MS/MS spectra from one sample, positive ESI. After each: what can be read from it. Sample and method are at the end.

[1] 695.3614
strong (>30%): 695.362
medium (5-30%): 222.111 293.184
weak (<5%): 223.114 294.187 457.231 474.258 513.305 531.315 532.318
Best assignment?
Likely formula C37H50N4O9 ([M+H]+, ion C37H51N4O9+). Likely class: Phenols. (p = 0.99). Eluted at 192 s.
Structure candidates for C37H50N4O9 [M+H]+, most likely first: NCCCN(CCCCN(CCCNC(=O)CCc1ccc(O)c(O)c1)C(=O)CCc1ccc(O)c(O)c1)C(=O)CCc1ccc(O)c(O)c1 0.19; O=C(CCc1ccc(O)c(O)c1)NCCCNCCCCN(CCCNC(=O)CCc1ccc(O)c(O)c1)C(=O)CCc1ccc(O)c(O)c1 (in silico) 0.19; none of these 0.62
Peak formulas, by exact mass: m/z 222.111 C12H16NO3+; m/z 293.184 C16H25N2O3+; m/z 695.362 C37H51N4O9+ (precursor)

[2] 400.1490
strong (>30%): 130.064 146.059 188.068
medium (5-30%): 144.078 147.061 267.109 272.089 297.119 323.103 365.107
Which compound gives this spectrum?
Likely formula C20H21N3O6 ([M+H]+, ion C20H22N3O6+). Likely class: Carboxylic acids and derivatives. (p = 0.90). Eluted at 200 s.
Peak formulas, by exact mass: m/z 130.064 C9H8N+; m/z 144.078 C10H10N+; m/z 146.059 C9H8NO+; m/z 188.068 C11H10NO2+; m/z 267.109 C16H15N2O2+ (loss of C4H7NO4); m/z 272.089 C15H14NO4+ (loss of C5H8N2O2); m/z 297.119 C17H17N2O3+ (loss of C3H5NO3); m/z 365.107 C20H17N2O5+ (loss of H2O + NH3)

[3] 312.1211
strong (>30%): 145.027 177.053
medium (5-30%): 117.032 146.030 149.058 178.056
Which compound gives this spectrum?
Ion formula C18H18NO4+; adduct and structure open. (p = 1.00). Eluted at 201 s.
Peak formulas, by exact mass: m/z 117.032 C8H5O+ (loss of C10H13NO3); m/z 145.027 C9H5O2+ (loss of C9H13NO2); m/z 149.058 C9H9O2+ (loss of C9H9NO2); m/z 177.053 C10H9O3+ (loss of C8H9NO)

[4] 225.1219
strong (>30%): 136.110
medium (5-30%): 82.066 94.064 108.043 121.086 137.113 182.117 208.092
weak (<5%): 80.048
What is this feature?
Likely formula C11H16N2O3 ([M+H]+, ion C11H17N2O3+). (p = 0.99). Eluted at 204 s.
Peak formulas, by exact mass: m/z 80.048 C5H6N+ (loss of C6H11NO3); m/z 94.064 C6H8N+ (loss of C5H9NO3); m/z 108.043 C6H6NO+ (loss of C5H11NO2); m/z 121.086 C5H13O3+ (loss of C6H4N2); m/z 136.110 C9H14N+ (loss of C2H3NO3); m/z 182.117 C10H16NO2+ (loss of HNCO)

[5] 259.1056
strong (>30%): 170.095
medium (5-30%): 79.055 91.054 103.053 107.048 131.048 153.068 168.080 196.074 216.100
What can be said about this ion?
Likely formula C14H14N2O3 ([M+H]+, ion C14H15N2O3+). (p = 0.99). Eluted at 212 s.
Structure candidates for C14H14N2O3 [M+H]+, most likely first: NC(=O)c1cccn1C(Cc1ccccc1)C(=O)O (in silico) 0.09; NC(=O)c1ccn(C(Cc2ccccc2)C(=O)O)c1 (in silico) 0.08; none of these 0.83
Peak formulas, by exact mass: m/z 91.054 C7H7+ (loss of C7H8N2O3); m/z 103.053 C8H7+ (loss of C6H8N2O3); m/z 107.048 C7H7O+ (loss of C7H8N2O2); m/z 131.048 C9H7O+ (loss of C5H8N2O2); m/z 153.068 C12H9+ (loss of C2H6N2O3); m/z 168.080 C12H10N+ (loss of C2H5NO3); m/z 170.095 C12H12N+ (loss of C2H3NO3); m/z 196.074 C13H10NO+ (loss of CH5NO2); m/z 216.100 C13H14NO2+ (loss of HNCO)

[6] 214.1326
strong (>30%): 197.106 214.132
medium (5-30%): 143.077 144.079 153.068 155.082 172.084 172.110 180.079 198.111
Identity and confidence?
Likely formula C13H15N3 ([M+H]+, ion C13H16N3+). (p = 0.98). Eluted at 213 s.
Peak formulas, by exact mass: m/z 144.079 C10H10N+ (loss of C3H6N2); m/z 153.068 C12H9+ (loss of CH7N3); m/z 172.084 C10H10N3+ (loss of C3H6); m/z 172.110 C12H14N+ (loss of CH2N2); m/z 197.106 C13H13N2+ (loss of NH3); m/z 214.132 C13H16N3+ (precursor)

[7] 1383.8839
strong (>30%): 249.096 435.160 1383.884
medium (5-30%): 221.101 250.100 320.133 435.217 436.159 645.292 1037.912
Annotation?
Unassigned. Eluted at 228 s.

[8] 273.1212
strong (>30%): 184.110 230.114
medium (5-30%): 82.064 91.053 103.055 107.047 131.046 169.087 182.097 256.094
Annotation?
Likely formula C15H16N2O3 ([M+H]+, ion C15H17N2O3+). (p = 0.99). Eluted at 234 s.
Peak formulas, by exact mass: m/z 82.064 C5H8N+ (loss of C10H9NO3); m/z 91.053 C7H7+ (loss of C8H10N2O3); m/z 103.055 C8H7+ (loss of C7H10N2O3); m/z 107.047 C7H7O+ (loss of C8H10N2O2); m/z 184.110 C13H14N+ (loss of C2H3NO3); m/z 230.114 C14H16NO2+ (loss of HNCO); m/z 256.094 C15H14NO3+ (loss of NH3)

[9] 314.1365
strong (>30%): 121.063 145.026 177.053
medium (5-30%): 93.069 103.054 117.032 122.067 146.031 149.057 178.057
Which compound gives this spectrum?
[M+H]+ of feruloyltyramine (C18H19NO4); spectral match. c1cc(O)ccc1CCN=C(O)C=Cc1ccc(O)c(OC)c1. Class: Phenols. Eluted at 236 s.
Peak formulas, by exact mass: m/z 93.069 C7H9+; m/z 103.054 C8H7+; m/z 117.032 C8H5O+ (loss of C10H15NO3); m/z 121.063 C8H9O+ from *CCc1ccc(O)cc1; m/z 145.026 C9H5O2+ (loss of C9H15NO2); m/z 149.057 C9H9O2+ from *C=Cc1ccc(O)c(OC)c1; m/z 177.053 C10H9O3+ (loss of C8H11NO)

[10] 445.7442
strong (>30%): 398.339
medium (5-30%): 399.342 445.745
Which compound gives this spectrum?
No confident match or formula. Eluted at 243 s.

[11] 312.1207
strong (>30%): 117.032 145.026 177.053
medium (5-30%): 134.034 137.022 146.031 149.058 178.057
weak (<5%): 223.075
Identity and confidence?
Ion formula C18H18NO4+; adduct and structure open. (p = 1.00). Eluted at 254 s.
Peak formulas, by exact mass: m/z 117.032 C8H5O+ (loss of C10H13NO3); m/z 137.022 C7H5O3+ (loss of C11H13NO); m/z 145.026 C9H5O2+ (loss of C9H13NO2); m/z 149.058 C9H9O2+ (loss of C9H9NO2); m/z 177.053 C10H9O3+ (loss of C8H9NO); m/z 223.075 C15H11O2+ (loss of C3H7NO2)

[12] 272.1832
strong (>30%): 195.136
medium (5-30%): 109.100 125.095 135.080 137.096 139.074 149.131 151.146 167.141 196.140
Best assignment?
Likely formula C14H22O4 ([M+NH4]+, ion C14H26NO4+). (p = 0.98). Eluted at 301 s.
Peak formulas, by exact mass: m/z 109.100 C8H13+ (loss of C6H13NO4); m/z 125.095 C8H13O+ (loss of C6H13NO3); m/z 135.080 C9H11O+ (loss of C5H15NO3); m/z 137.096 C9H13O+ (loss of C5H13NO3); m/z 139.074 C8H11O2+ (loss of C6H15NO2); m/z 149.131 C11H17+ (loss of C3H9NO4); m/z 151.146 C11H19+ (loss of C3H7NO4); m/z 167.141 C11H19O+ (loss of C3H7NO3); m/z 195.136 C12H19O2+ (loss of C2H7NO2)

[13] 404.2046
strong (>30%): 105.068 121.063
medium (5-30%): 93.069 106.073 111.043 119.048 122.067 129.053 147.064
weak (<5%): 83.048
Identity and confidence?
Likely formula C22H26O6 ([M+NH4]+, ion C22H30NO6+). (p = 0.96). Eluted at 319 s.
Structure candidates for C22H26O6 [M+NH4]+, most likely first: Cc1ccc(C2OC3COC(c4ccc(C)cc4)OC3C(C(O)CO)O2)cc1 0.47; Cc1ccc(C2OCC(C(O)C(O)C3COC(c4ccc(C)cc4)O3)O2)cc1 0.09; Cc1ccccc1C1OC2COC(c3ccccc3C)OC2C(C(O)CO)O1 0.04; Cc1ccc(C2OCC(C3OC(c4ccc(C)cc4)OC3C(O)CO)O2)cc1 0.03; none of these 0.37
Peak formulas, by exact mass: m/z 83.048 C5H7O+; m/z 93.069 C7H9+; m/z 105.068 C8H9+; m/z 111.043 C6H7O2+; m/z 119.048 C8H7O+; m/z 121.063 C8H9O+; m/z 129.053 C6H9O3+; m/z 147.064 C6H11O4+

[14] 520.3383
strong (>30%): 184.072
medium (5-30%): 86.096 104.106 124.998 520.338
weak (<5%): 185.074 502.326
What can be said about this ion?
[M+H]+ of LPC 18:2, C26H50NO7P (rule-based lipid annotation). Eluted at 379 s.
Peak formulas, by exact mass: m/z 86.096 C5H12N+; m/z 104.106 C5H14NO+; m/z 124.998 C2H6O4P+; m/z 184.072 C5H15NO4P+; m/z 502.326 C26H49NO6P+ (loss of H2O); m/z 520.338 C26H51NO7P+ (precursor)

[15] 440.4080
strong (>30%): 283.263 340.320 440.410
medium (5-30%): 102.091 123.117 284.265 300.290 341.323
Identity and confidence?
Likely formula C27H53NO3 ([M+H]+, ion C27H54NO3+). (p = 0.94). Eluted at 438 s.
Structure candidates for C27H53NO3 [M+H]+, most likely first: CCCCCCCCCCCCCCCC(=O)OCCN1C(C)(C)CC(O)CC1(C)C (in silico) 0.20; none of these 0.80
Peak formulas, by exact mass: m/z 102.091 C5H12NO+; m/z 283.263 C18H35O2+ (loss of C9H19NO); m/z 340.320 C21H42NO2+ (loss of C6H12O); m/z 440.410 C27H54NO3+ (precursor)

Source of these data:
Organism or sample type: Solanum tuberosum
Acquired on: maXis
Study design: Metabolite profiling of potato samples, probably covering several varieties or preparations with three replicates each. The runs include blanks and standard mixes.
Preparation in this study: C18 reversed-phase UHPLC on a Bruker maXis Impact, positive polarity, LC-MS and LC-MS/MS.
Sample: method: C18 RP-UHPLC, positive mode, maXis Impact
Study: Food potato 2018
Tags: Food, potato
Repository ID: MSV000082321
